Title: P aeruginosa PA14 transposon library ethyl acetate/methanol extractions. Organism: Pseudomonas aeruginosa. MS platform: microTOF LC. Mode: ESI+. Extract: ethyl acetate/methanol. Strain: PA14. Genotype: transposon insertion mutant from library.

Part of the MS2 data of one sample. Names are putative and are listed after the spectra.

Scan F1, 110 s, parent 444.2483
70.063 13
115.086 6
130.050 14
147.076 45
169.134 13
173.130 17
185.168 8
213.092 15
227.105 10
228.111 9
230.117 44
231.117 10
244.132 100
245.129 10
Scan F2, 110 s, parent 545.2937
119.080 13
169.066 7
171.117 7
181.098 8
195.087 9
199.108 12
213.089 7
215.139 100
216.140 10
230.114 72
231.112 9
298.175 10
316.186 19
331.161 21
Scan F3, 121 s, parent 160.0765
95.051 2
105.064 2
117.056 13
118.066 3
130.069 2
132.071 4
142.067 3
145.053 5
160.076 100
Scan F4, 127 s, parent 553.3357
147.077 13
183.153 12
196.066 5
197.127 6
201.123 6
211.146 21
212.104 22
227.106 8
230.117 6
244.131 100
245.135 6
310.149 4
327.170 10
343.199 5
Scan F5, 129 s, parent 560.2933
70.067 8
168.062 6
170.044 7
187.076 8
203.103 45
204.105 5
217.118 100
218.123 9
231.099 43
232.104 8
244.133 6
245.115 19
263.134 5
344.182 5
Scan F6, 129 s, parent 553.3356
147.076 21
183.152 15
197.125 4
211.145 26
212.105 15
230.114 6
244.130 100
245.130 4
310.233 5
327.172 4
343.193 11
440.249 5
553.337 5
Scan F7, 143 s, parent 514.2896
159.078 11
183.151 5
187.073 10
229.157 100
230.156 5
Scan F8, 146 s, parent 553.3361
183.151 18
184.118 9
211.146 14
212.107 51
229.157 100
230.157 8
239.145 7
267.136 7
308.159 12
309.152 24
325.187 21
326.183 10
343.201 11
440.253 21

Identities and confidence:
F1 (444.2483): Ion C19H34N5O7+, likely [M+H]+ of C19H33N5O7; structure open.
Chance of each structure for C19H33N5O7 [M+H]+: CCC(C)C(NC(=O)C(N)CO)C(=O)N1CCCC1C(=O)NC(CCC(N)=O)C(=O)O (in silico): 0.09 | CC(C)CC(NC(=O)C(N)CO)C(=O)N1CCCC1C(=O)NC(CCC(N)=O)C(=O)O (in silico): 0.06 | none of these: 0.85
Peak assignments: m/z 70.063 C4H8N+ | m/z 115.086 C5H11N2O+ | m/z 130.050 C5H8NO3+ | m/z 147.076 C5H11N2O3+ | m/z 169.134 C9H17N2O+ | m/z 173.130 C8H17N2O2+ | m/z 213.092 C14H13O2+ | m/z 230.117 C14H16NO2+
F2 (545.2937): Ion C23H41N6O9+, likely [M+H]+ of C23H40N6O9; structure open.
Chance of each structure for C23H40N6O9 [M+H]+: CC(C)C(NC(=O)C1CCCN1C(=O)C(NC(=O)C(CCC(N)=O)NC(=O)C(N)C(C)O)C(C)O)C(=O)O (in silico): 0.22 | none of these: 0.78
Peak assignments: m/z 119.080 C4H11N2O2+ | m/z 171.117 C13H15+ | m/z 181.098 C9H13N2O2+ | m/z 199.108 C9H15N2O3+ | m/z 215.139 C10H19N2O3+ | m/z 230.114 C9H16N3O4+ | m/z 231.112 C13H15N2O2+
F3 (160.0765): Ion C10H10NO+, likely [M+H]+ of C10H9NO; structure open.
Chance of each structure for C10H9NO [M+H]+: 6-methoxyquinoline, COc1ccc2ncccc2c1: 0.44 | CC12C=CC(O1)c1ncccc12: 0.12 | 5,6-dihydrocyclohepta[c]pyridin-7-one, O=C1C=Cc2cnccc2CC1: 0.04 | none of these: 0.40
Peak assignments: m/z 95.051 C6H7O+ (C4H3N lost) | m/z 118.066 C8H8N+ (C2H2O lost) | m/z 142.067 C10H8N+ (H2O lost) | m/z 160.076 C10H10NO+ (precursor)
F4 (553.3357): Ion C26H45N6O7+, likely [M+H]+ of C26H44N6O7; structure open.
Chance of each structure for C26H44N6O7 [M+H]+: CC(C)CC(N)C(=O)N1CCCC1C(=O)NC(C(=O)N1CCCC1C(=O)NC(CCC(N)=O)C(=O)O)C(C)C: 0.30 | CCC(C)C(N)C(=O)N1CCCC1C(=O)NC(C(=O)N1CCCC1C(=O)NC(CCC(N)=O)C(=O)O)C(C)C (in silico): 0.08 | none of these: 0.62
Peak assignments: m/z 147.077 C5H11N2O3+ | m/z 197.127 C10H17N2O2+ | m/z 201.123 C9H17N2O3+ | m/z 230.117 C14H16NO2+ | m/z 310.149 C13H20N5O4+ | m/z 327.170 C14H23N4O5+
F5 (560.2933): Ion C24H42N5O10+, likely [M+H]+ of C24H41N5O10; structure open. Likely class: Polypeptides.
Chance of each structure for C24H41N5O10 [M+H]+: CCC(C)C(NC(=O)C(CCC(=O)O)NC(=O)C(N)C(C)O)C(=O)N1CCCC1C(=O)NC(C(=O)O)C(C)O (in silico): 0.10 | CC(C)CC(NC(=O)C(CCC(=O)O)NC(=O)C(N)C(C)O)C(=O)N1CCCC1C(=O)NC(C(=O)O)C(C)O (in silico): 0.04 | none of these: 0.86
Peak assignments: m/z 168.062 C3H10N3O5+ | m/z 187.076 C12H11O2+ | m/z 203.103 C8H15N2O4+ | m/z 217.118 C9H17N2O4+ | m/z 244.133 C15H18NO2+ | m/z 263.134 C9H19N4O5+ | m/z 344.182 C15H26N3O6+
F6 (553.3356): Ion C26H45N6O7+, likely [M+H]+ of C26H44N6O7; structure open.
Chance of each structure for C26H44N6O7 [M+H]+: CC(C)CC(N)C(=O)N1CCCC1C(=O)NC(C(=O)N1CCCC1C(=O)NC(CCC(N)=O)C(=O)O)C(C)C: 0.30 | CCC(C)C(N)C(=O)N1CCCC1C(=O)NC(C(=O)N1CCCC1C(=O)NC(CCC(N)=O)C(=O)O)C(C)C (in silico): 0.08 | none of these: 0.62
Peak assignments: m/z 147.076 C5H11N2O3+ | m/z 197.125 C5H17N4O4+ | m/z 211.145 C11H19N2O2+ | m/z 230.114 C9H16N3O4+ | m/z 244.130 C10H18N3O4+ | m/z 310.233 C13H32N3O5+ | m/z 553.337 C26H45N6O7+ (precursor)
F7 (514.2896): The ion is C23H40N5O8+.
Peak assignments: m/z 159.078 C6H11N2O3+ | m/z 183.151 C10H19N2O+ | m/z 187.073 C7H11N2O4+ | m/z 230.156 C15H20NO+
F8 (553.3361): Ion C26H45N6O7+, likely [M+H]+ of C26H44N6O7; structure open.
Peak assignments: m/z 183.151 C10H19N2O+ | m/z 184.118 C7H14N5O+ | m/z 212.107 C14H14NO+ | m/z 325.187 C15H25N4O4+ | m/z 326.183 C14H24N5O4+
